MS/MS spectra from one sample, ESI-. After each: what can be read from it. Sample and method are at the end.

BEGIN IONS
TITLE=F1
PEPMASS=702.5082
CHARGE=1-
702.5079 52 C38H73NO8P- (precursor)
452.2786 5 C21H43NO7P-
267.2329 100 C17H31O2-
255.2328 32 C16H31O2-
78.0586 3
70.9444 3
END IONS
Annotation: C38H73NO8P-; most likely C38H74NO8P as [M-H]-. No structure assigned. Likely class: Glycerophospholipids. Estimated probability 0.98. Retention time: 862 s. CE 21.5.

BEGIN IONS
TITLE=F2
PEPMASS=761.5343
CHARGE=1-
761.5339 100 C41H78O10P- (precursor)
497.2839 2
459.8710 2
295.2645 26 C19H35O2-
281.2478 16 C18H33O2-
269.2491 12 C17H33O2-
255.2331 14 C16H31O2-
152.9946 3
80.0812 2
65.0186 2
END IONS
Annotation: Fragments are those of a phosphatidylglycerol (or its isomer BMP). Mass fits PG 35:1, C41H79O10P, as [M-H]-. Retention time: 868 s. CE 21.5.

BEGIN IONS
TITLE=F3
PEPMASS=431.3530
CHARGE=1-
431.3528 100 C28H47O3- (precursor)
417.9610 2
387.3631 5 C27H47O- (loss of CO2)
314.7883 2
END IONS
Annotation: Ion formula C28H47O3-; adduct and structure open. Estimated probability 0.96. Retention time: 870 s. CE 21.5.
Candidates for C28H48O3 [M-H]-, with the chance of each: CC(C)CCCC(C)C1CCC2C3CCC4CCC(O)C(C(=O)O)C4(C)C3CCC12C (5%); 2-tert-butyl-2-(4-hydroxyphenyl)octadecanoic acid, CCCCCCCCCCCCCCCCC(C(=O)O)(c1ccc(O)cc1)C(C)(C)C (3%); CC(C)CCCC(C)C1CCC2C3CCC4C(C(=O)O)C(O)CCC4(C)C3CCC12C (in silico) (3%); none of these (89%)

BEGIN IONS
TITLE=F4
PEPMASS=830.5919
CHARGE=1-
770.5701 100 C43H81NO8P- (loss of C2H4O2)
506.3254 5 C25H49NO7P-
283.2653 2
281.2485 89 C18H33O2-
279.2332 4
70.9478 3
END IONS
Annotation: PC 18:1_18:1, C44H84NO8P, [M+HCOO]-; phosphatidylcholine by its class-specific fragments. Retention time: 883 s. CE 21.5.

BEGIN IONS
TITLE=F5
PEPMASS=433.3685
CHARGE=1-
433.3685 100 C28H49O3- (precursor)
391.3576 1 C26H47O2- (loss of C2H2O)
389.3786 8 C27H49O- (loss of CO2)
END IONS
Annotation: C28H49O3-; most likely C28H50O3 as [M-H]-. No structure assigned. Likely class: Pyrans. Estimated probability 1.00. Retention time: 884 s. CE 21.5.
Candidates for C28H50O3 [M-H]-, with the chance of each: 4-hydroxy-6-tricosylpyran-2-one, CCCCCCCCCCCCCCCCCCCCCCCc1cc(O)cc(=O)o1 (49%); none of these (51%)

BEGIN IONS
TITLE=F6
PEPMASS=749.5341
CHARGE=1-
749.5335 100 C40H78O10P- (precursor)
733.7343 2
497.2962 2
479.2809 2
405.2420 3 C20H38O6P-
371.4399 1
307.7576 2
274.1791 2
269.2484 54 C17H33O2-
250.8006 2
152.9948 3 C3H6O5P-
END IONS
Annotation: Lipid: PG 17:0_17:0 (C40H79O10P, [M-H]-). The spectrum gives chain length, not branching or attachment site. Retention time: 898 s. CE 21.5.

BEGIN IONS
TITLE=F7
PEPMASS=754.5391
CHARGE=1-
754.5389 56 C42H77NO8P- (precursor)
564.6459 5
560.9825 5
492.3099 7 C24H47NO7P-
297.2801 11 C19H37O2-
295.2643 27 C19H35O2-
279.2329 100 C18H31O2-
277.2171 31 C18H29O2-
158.1162 5
52.9889 4
END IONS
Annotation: C42H77NO8P-; most likely C42H78NO8P as [M-H]-. No structure assigned. Likely class: Glycerophospholipids. Estimated probability 0.99. Retention time: 898 s. CE 21.5.

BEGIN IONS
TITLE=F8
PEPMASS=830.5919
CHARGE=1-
770.5705 100 C43H81NO8P- (loss of C2H4O2)
508.3417 6 C25H51NO7P-
283.2642 24 C18H35O2-
279.2329 77 C18H31O2-
END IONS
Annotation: [M+HCOO]- of PC 18:0_18:2, C44H84NO8P (rule-based lipid annotation). Retention time: 905 s. CE 21.5.

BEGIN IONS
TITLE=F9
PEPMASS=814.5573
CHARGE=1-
814.5599 91 C42H82NNaO10P- (precursor)
727.5225 6
619.1896 6
552.3261 7
283.2644 40 C18H35O2-
280.2361 9
279.2328 100 C18H31O2-
279.2045 8
270.2527 9
269.2484 17 C17H33O2-
191.0348 5 C10H7O4-
80.8836 5
END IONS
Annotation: Ion formula C42H82NNaO10P-; adduct and structure open. Another ion of the same compound would help confirm this. Estimated probability 0.92. Retention time: 905 s. CE 21.5.

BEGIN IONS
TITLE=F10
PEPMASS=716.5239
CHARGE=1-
716.5236 44 C39H75NO8P- (precursor)
452.2780 7 C21H43NO7P-
281.2485 100 C18H33O2-
255.2327 32 C16H31O2-
END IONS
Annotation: Lipid: PE 16:0_18:1 (C39H76NO8P, [M-H]-). Chain lengths come from the fragments; sn-positions and double-bond positions are open. Retention time: 906 s. CE 21.5.

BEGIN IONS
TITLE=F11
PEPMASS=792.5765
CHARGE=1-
732.5541 100 C40H79NO8P- (loss of C2H4O2)
671.0278 3
480.3098 4
334.3238 3
305.3432 3
283.2629 6
269.2487 51 C17H33O2-
255.2324 21 C16H31O2-
241.2172 9 C15H29O2-
94.9972 3
76.0155 3
70.9685 7
70.9645 14
END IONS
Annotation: PC 16:0_17:0, C41H82NO8P, [M+HCOO]-; phosphatidylcholine by its class-specific fragments. Retention time: 907 s. CE 21.5.

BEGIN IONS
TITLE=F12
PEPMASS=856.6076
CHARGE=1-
796.7371 3
796.5858 100 C45H83NO8P- (loss of C2H4O2)
534.3547 5 C27H53NO7P-
309.2801 34 C20H37O2-
279.2328 79 C18H31O2-
END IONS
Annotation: PC 18:2_20:1, C46H86NO8P, [M+HCOO]-; phosphatidylcholine by its class-specific fragments. Double-bond positions are not determined. Retention time: 913 s. CE 21.5.

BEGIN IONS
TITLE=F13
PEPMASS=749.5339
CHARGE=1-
749.5345 100 C40H78O10P- (precursor)
623.6714 3
542.4614 3
511.3081 2
493.2933 5 C24H46O8P-
475.9131 3
419.2572 4 C21H40O6P-
283.2647 19 C18H35O2-
255.2328 53 C16H31O2-
209.1907 3 C14H25O-
152.9946 8
95.9438 2
END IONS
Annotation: Level 3: PG 16:0_18:0 | C40H79O10P | [M-H]-. Retention time: 940 s. CE 21.5.

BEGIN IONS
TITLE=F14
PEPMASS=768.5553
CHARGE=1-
768.5546 47 C43H79NO8P- (precursor)
506.3250 7 C25H49NO7P-
309.2800 34 C20H37O2-
279.2328 100 C18H31O2-
END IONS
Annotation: C43H79NO8P-; most likely C43H80NO8P as [M-H]-. No structure assigned. Likely class: Glycerophospholipids. Estimated probability 1.00. Retention time: 946 s. CE 21.5.

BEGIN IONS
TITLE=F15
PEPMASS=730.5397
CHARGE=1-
730.5394 97 C40H77NO8P- (precursor)
466.2950 9 C22H45NO7P-
452.2789 9 C21H43NO7P-
295.2642 97 C19H35O2-
295.2296 3
281.2485 100 C18H33O2-
269.2491 38 C17H33O2-
255.2327 33 C16H31O2-
140.0110 3
END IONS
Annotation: phosphatidylethanolamine; PE 35:1; C40H78NO8P; [M-H]-. Retention time: 955 s. CE 21.5.

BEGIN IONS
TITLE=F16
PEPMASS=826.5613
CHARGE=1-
826.5580 27 C45H81NO10P- (precursor)
748.4397 5
739.5283 100 C42H76O8P- (loss of C3H5NO2)
567.4859 5
479.3136 18 C24H48O7P-
461.3041 55 C24H46O6P-
432.9802 5
423.3174 5
413.2109 14 C28H29O3-
385.4143 4
325.3124 18
322.3683 4
311.7337 5
279.2335 6 C18H31O2-
277.2175 6 C18H29O2-
253.2732 4
152.9948 7 C3H6O5P-
78.9574 5
END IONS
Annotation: C45H81NO10P-; most likely C45H82NO10P as [M-H]-. No structure assigned. Likely class: Glycerophospholipids. Estimated probability 0.98. Retention time: 957 s. CE 21.5.

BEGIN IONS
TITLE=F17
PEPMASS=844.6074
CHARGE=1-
784.5857 100 C44H83NO8P- (loss of C2H4O2)
784.4378 3
757.1217 2
734.5501 2
729.6415 2
522.3559 3
297.2803 13 C19H37O2-
295.2644 8 C19H35O2-
293.2489 6 C19H33O2-
281.2487 3
279.2329 55 C18H31O2-
181.1226 2
END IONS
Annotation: Lipid: PC 18:2_19:0 (C45H86NO8P, [M+HCOO]-). Retention time: 960 s. CE 21.5.

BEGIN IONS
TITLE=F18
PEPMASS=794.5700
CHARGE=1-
794.5666 52 C45H81NO8P- (precursor)
565.8802 6
532.3438 6
410.2014 4
335.2949 31 C22H39O2-
329.7030 5
279.2330 100 C18H31O2-
194.8981 4
158.9743 8
85.9923 4
END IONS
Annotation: [M-H]- of PE 40:4, C45H82NO8P. Estimated probability 0.98. Retention time: 964 s. CE 21.5.

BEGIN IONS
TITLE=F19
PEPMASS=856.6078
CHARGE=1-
796.5853 100 C45H83NO8P- (loss of C2H4O2)
715.3658 4
557.4257 4
536.3754 6
509.7867 4
311.2962 23 C20H39O2-
287.1421 4
277.2173 96 C18H29O2-
154.8564 4
135.0298 3
70.9293 20
END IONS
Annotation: PC 18:3_20:0, C46H86NO8P, [M+HCOO]-; phosphatidylcholine by its class-specific fragments. Retention time: 966 s. CE 21.5.

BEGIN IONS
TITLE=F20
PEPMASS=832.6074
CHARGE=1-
772.5865 100 C43H83NO8P- (loss of C2H4O2)
494.3246 4 C24H49NO7P-
295.2641 57 C19H35O2-
269.2486 17 C17H33O2-
END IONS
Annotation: phosphatidylcholine; PC 17:0_19:1; C44H86NO8P; [M+HCOO]-. Double-bond positions are not determined. Retention time: 967 s. CE 21.5.

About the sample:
Organism: Solanum lycopersicum
Acquired on: Thermo Q Exactive Plus Orbitrap
Preparation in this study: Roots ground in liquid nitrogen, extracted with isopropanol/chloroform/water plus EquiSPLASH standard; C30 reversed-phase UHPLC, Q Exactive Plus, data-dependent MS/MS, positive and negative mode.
Run details: strain: Moneymaker; extract: isopropanol/chloroform/methanol lipid extraction; material: roots; method: C30 reversed phase, negative mode; treatment: control (no waterlogging)
Study: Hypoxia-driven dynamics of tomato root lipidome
